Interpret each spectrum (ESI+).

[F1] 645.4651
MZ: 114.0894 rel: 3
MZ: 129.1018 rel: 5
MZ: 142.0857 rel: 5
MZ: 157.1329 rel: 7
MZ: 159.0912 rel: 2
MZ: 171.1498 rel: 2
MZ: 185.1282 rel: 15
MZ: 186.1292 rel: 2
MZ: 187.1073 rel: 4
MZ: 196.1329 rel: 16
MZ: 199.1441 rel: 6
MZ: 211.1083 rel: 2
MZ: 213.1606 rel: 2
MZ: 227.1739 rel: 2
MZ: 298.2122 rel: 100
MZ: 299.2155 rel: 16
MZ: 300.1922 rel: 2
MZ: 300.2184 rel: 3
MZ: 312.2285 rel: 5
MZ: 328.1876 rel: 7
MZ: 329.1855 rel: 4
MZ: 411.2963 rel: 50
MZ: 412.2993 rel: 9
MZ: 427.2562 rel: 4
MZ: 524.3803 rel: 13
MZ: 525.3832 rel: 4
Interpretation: Ion C35H61N6O5+, likely [M+H]+ of C35H60N6O5; structure open. Likely class: Carboxylic acids and derivatives. Eluted at 7.6 min.
Peak assignments: 142.0857: C7H12NO2+; 157.1329: C8H17N2O+; 185.1282: C9H17N2O2+; 187.1073: C8H15N2O3+; 196.1329: C11H18NO2+; 199.1441: C10H19N2O2+

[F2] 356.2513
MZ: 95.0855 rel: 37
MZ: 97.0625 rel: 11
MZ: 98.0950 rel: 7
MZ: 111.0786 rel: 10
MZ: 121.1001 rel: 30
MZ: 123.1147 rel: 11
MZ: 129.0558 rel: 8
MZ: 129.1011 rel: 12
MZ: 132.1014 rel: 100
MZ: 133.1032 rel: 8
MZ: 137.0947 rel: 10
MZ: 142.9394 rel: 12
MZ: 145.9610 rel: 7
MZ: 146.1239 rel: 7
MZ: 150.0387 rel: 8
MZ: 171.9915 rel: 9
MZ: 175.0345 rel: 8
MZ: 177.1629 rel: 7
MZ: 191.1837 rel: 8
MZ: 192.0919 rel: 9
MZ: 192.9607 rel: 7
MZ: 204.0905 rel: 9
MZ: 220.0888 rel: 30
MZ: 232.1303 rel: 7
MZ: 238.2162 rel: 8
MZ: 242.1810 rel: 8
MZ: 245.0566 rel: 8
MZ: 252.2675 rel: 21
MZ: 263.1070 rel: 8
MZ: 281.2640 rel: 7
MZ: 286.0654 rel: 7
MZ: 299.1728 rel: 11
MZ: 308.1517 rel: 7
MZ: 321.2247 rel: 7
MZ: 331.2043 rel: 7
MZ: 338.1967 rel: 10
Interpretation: Ion C21H35NNaO2+, likely [M+Na]+ of C21H35NO2; structure open. Likely class: Benzene and substituted derivatives. Another ion of the same compound would help confirm this. Eluted at 10.9 min.
Peak assignments: 95.0855: C7H11+; 98.0950: C6H12N+; 121.1001: C9H13+; 132.1014: C6H14NO2+; 177.1629: C13H21+; 238.2162: C15H28NO+; 252.2675: C17H34N+

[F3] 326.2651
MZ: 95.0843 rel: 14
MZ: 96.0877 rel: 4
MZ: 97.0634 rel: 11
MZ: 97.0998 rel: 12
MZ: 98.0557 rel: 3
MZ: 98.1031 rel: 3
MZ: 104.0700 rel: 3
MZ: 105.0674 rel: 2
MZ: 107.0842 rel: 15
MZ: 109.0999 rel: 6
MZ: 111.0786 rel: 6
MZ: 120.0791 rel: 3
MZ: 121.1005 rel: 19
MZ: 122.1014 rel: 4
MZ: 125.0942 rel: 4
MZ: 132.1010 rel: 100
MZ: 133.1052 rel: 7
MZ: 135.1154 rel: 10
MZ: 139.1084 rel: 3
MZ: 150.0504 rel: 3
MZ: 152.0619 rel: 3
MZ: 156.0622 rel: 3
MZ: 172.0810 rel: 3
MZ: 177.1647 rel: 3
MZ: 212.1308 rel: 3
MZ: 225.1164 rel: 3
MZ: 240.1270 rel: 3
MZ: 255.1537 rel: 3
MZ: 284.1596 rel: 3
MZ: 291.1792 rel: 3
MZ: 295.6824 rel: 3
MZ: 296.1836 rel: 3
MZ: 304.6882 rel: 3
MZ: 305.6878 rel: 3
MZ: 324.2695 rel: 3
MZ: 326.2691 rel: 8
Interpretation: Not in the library, but it fragments like FA 13:1 amide of valine offset by +14.0157 = +CH2. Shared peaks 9, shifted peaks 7. Ion C19H36NO3+, neutral C19H35NO3. The scaffold is a hypothesis. Eluted at 10.2 min.
Peak assignments: 95.0843: C7H11+; 97.0634: C6H9O+; 97.0998: C7H13+; 105.0674: C8H9+; 107.0842: C8H11+; 109.0999: C8H13+; 111.0786: C7H11O+; 121.1005: C9H13+; 125.0942: C8H13O+; 132.1010: C6H14NO2+; 135.1154: C10H15+; 177.1647: C13H21+; 326.2691: C19H36NO3+ precursor

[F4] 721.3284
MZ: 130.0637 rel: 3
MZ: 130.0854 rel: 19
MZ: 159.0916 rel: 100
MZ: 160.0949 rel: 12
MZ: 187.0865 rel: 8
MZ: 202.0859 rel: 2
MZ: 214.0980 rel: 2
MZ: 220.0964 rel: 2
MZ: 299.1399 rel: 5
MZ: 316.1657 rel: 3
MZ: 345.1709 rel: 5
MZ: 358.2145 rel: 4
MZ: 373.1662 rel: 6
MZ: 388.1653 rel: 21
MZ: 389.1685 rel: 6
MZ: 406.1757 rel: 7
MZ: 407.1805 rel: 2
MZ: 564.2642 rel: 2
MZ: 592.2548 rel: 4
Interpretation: Ion C40H45N6O7+, likely [M+H]+ of C40H44N6O7; structure open. Likely class: Carboxylic acids and derivatives. Eluted at 8.4 min.
Peak assignments: 130.0854: C6H12NO2+; 159.0916: C10H11N2+; 187.0865: C11H11N2O+

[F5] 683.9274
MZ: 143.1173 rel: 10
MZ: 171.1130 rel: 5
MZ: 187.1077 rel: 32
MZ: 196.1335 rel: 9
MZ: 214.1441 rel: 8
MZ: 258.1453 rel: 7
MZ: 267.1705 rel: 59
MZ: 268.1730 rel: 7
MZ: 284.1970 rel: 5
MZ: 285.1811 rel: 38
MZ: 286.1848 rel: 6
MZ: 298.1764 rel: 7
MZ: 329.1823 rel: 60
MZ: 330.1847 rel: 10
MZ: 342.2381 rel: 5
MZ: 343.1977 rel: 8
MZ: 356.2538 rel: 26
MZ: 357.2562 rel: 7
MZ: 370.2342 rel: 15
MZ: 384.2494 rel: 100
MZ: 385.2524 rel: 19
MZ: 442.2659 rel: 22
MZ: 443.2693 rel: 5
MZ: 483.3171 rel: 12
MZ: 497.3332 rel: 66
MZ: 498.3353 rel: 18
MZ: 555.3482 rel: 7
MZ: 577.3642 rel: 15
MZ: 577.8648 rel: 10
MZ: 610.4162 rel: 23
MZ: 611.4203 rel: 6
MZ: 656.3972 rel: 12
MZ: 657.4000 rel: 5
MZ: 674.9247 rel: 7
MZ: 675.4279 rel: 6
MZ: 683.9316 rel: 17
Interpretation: No annotation. Eluted at 8.9 min.

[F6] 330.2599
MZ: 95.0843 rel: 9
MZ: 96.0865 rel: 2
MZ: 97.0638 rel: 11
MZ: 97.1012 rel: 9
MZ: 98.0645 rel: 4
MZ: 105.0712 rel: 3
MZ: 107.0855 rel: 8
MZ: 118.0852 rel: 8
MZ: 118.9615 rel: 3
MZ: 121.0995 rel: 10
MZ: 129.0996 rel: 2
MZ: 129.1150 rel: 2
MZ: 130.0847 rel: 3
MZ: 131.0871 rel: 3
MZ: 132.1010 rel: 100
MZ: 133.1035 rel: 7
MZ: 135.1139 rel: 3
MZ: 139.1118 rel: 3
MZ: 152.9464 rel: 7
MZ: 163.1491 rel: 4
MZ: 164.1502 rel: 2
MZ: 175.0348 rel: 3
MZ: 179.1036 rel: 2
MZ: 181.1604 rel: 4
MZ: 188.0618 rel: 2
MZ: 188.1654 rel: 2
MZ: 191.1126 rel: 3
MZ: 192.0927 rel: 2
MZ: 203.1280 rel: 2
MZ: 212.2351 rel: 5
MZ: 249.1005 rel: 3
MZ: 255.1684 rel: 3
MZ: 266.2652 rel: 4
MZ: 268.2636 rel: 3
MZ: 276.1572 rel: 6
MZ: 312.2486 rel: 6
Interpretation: Ion C18H36NO4+, likely [M+H]+ of C18H35NO4; structure open. Likely class: Carboxylic acids and derivatives. Eluted at 9.8 min.
Peak assignments: 95.0843: C7H11+; 97.0638: C6H9O+; 97.1012: C7H13+; 107.0855: C8H11+; 118.0852: C5H12NO2+; 121.0995: C9H13+; 132.1010: C6H14NO2+; 212.2351: C14H30N+; 312.2486: C18H34NO3+
Candidates for C18H35NO4 [M+H]+, with the chance of each: 3-hydroxylauroyl leucine, CCCCCCCCCC(O)CC(=O)NC(CC(C)C)C(=O)O (in silico) (0.18); not listed (0.82)

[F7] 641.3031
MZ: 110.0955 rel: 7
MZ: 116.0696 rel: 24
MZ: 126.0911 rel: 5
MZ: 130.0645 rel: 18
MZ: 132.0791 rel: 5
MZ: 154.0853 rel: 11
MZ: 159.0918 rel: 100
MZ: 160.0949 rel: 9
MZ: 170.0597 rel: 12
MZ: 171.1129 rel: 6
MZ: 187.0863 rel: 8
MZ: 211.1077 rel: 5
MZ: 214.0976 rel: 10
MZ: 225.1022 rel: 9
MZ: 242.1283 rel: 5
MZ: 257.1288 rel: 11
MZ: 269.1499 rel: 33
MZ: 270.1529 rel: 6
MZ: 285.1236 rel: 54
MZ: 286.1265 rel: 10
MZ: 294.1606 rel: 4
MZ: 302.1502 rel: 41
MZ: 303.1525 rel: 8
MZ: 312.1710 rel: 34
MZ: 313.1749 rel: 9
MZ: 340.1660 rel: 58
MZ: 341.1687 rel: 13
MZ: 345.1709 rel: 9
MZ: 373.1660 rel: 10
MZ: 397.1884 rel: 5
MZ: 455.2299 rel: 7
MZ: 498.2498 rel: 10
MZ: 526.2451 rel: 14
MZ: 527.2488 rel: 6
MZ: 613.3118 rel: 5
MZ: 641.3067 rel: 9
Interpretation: Ion C35H41N6O6+, likely [M+H]+ of C35H40N6O6; structure open. Eluted at 8.1 min.
Peak assignments: 110.0955: C7H12N+; 116.0696: C5H10NO2+; 126.0911: C7H12NO+; 130.0645: C9H8N+; 132.0791: C9H10N+; 154.0853: C8H12NO2+; 159.0918: C10H11N2+; 170.0597: C11H8NO+; 171.1129: C8H15N2O2+; 187.0863: C11H11N2O+; 211.1077: C10H15N2O3+; 225.1022: C14H13N2O+; 242.1283: C14H16N3O+; 294.1606: C18H20N3O+; 526.2451: C30H32N5O4+; 613.3118: C34H41N6O5+; 641.3067: C35H41N6O6+ precursor

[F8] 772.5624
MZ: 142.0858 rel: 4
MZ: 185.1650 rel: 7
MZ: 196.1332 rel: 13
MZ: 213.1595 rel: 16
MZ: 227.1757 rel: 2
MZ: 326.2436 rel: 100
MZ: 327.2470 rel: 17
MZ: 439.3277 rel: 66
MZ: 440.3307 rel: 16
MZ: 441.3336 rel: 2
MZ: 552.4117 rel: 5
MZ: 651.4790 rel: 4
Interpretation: Ion C42H74N7O6+, likely [M+H]+ of C42H73N7O6; structure open. Likely class: Carboxylic acids and derivatives. Eluted at 8.1 min.
Peak assignments: 142.0858: C7H12NO2+; 185.1650: C10H21N2O+; 196.1332: C11H18NO2+; 213.1595: C11H21N2O2+
Candidates for C42H73N7O6 [M+H]+, with the chance of each: Rhabdopeptide O, CNC(C(=O)NC(C(=O)N(C)C(C(=O)N(C)C(C(=O)NC(C(=O)N(C)C(C(=O)NCCc1ccccc1)C(C)C)C(C)C)C(C)C)C(C)C)C(C)C)C(C)C (0.12); CNC(C(=O)NC(C(=O)N(C)C(C(=O)N(C)C(C(=O)N(C)C(C(=O)NC(C(=O)NCCc1ccccc1)C(C)C)C(C)C)C(C)C)C(C)C)C(C)C)C(C)C (in silico) (0.06); not listed (0.82)

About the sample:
Organism or sample type: Photorhabdus or Xenorhabdus
Acquired on: impact
Preparation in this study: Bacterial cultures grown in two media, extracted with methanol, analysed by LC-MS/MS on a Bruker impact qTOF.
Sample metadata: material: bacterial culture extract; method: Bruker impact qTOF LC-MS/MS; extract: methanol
Title: PhotoXeno Thai screen
MassIVE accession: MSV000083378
